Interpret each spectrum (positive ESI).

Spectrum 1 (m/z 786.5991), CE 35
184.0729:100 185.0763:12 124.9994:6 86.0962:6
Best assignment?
Level 3: PC 36:2 | C44H84NO8P | [M+H]+. Retention 7.6 min.
Peak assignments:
86.0962 C5H12N+
124.9994 C2H6O4P+
184.0729 C5H15NO4P+

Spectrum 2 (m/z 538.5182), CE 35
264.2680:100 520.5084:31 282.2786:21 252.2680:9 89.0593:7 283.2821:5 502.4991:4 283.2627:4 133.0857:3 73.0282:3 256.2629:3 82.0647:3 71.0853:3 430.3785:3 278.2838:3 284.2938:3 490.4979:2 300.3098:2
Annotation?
Head-group and chain ions give ceramide: Cer 18:1;O2/16:0, C34H67NO3, [M+H]+. Double-bond positions are not determined. Retention 7.6 min.
Peak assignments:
252.2680 C17H34N+
264.2680 C18H34N+
282.2786 C18H36NO+
520.5084 C34H66NO2+ (loss of H2O)

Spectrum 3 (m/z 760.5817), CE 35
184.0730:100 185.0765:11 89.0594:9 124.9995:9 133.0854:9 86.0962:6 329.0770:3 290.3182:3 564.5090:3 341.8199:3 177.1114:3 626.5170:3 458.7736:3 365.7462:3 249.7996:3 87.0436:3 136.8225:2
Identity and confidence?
[M+H]+ of PC 34:1, C42H82NO8P (rule-based lipid annotation). Retention 7.6 min.
Peak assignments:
86.0962 C5H12N+
124.9995 C2H6O4P+
184.0730 C5H15NO4P+

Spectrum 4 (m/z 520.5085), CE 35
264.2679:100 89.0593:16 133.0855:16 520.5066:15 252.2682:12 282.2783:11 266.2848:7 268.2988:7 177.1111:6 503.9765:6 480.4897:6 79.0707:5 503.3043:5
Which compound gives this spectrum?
Ion formula C34H66NO2+; adduct and structure open. (p = 0.97). Retention 7.6 min.
Peak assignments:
252.2682 C17H34N+
264.2679 C18H34N+
268.2988 C18H38N+
282.2783 C18H36NO+
520.5066 C34H66NO2+ precursor

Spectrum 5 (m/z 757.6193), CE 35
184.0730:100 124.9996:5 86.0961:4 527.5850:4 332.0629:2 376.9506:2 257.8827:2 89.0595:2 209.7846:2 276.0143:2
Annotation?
[M+H]+ of SM 38:2;O2, C43H85N2O6P (rule-based lipid annotation). Retention 7.6 min.
Peak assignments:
86.0961 C5H12N+
124.9996 C2H6O4P+
184.0730 C5H15NO4P+

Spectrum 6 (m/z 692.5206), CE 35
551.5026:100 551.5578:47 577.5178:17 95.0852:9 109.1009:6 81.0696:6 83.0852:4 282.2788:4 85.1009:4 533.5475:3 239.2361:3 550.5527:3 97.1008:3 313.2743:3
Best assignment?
Fragments are those of a phosphatidylethanolamine. Mass fits PE 32:0, C37H74NO8P, as [M+H]+. Retention 7.6 min.
Peak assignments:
81.0696 C6H9+
83.0852 C6H11+
95.0852 C7H11+
109.1009 C8H13+
551.5026 C35H67O4+

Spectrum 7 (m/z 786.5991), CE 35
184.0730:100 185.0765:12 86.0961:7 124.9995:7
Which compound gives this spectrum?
PC 36:2, C44H84NO8P, [M+H]+; phosphatidylcholine by its class-specific fragments. Only the total of carbons and double bonds is known. Retention 7.6 min.
Peak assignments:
86.0961 C5H12N+
124.9995 C2H6O4P+
184.0730 C5H15NO4P+

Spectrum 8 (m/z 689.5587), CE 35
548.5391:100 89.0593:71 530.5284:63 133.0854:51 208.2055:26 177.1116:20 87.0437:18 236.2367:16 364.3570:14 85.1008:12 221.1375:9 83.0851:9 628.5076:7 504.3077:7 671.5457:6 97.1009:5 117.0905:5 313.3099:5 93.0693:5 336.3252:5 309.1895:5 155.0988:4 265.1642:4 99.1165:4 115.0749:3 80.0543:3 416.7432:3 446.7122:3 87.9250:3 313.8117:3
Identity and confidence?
Likely formula C38H77N2O6P ([M+H]+, ion C38H78N2O6P+). Class: Organic phosphoric acids and derivatives. (p = 0.97). Retention 7.6 min.
Peak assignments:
83.0851 C6H11+
85.1008 C6H13+
87.0437 C4H7O2+
93.0693 C7H9+
97.1009 C7H13+
117.0905 C6H13O2+
208.2055 C14H26N+
236.2367 C16H30N+
313.3099 C20H41O2+
336.3252 C22H42NO+
364.3570 C24H46NO+
530.5284 C36H68NO+
548.5391 C36H70NO2+
671.5457 C38H76N2O5P+ (loss of H2O)

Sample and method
Species: Homo sapiens
Acquired on: Obitrap ID-X Tribrid
Decomposition stage: Skeletonised
Material: tibial bone
Method: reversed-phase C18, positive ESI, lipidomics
Clinical group: deceased body donor
Time: 219 days post-mortem
Data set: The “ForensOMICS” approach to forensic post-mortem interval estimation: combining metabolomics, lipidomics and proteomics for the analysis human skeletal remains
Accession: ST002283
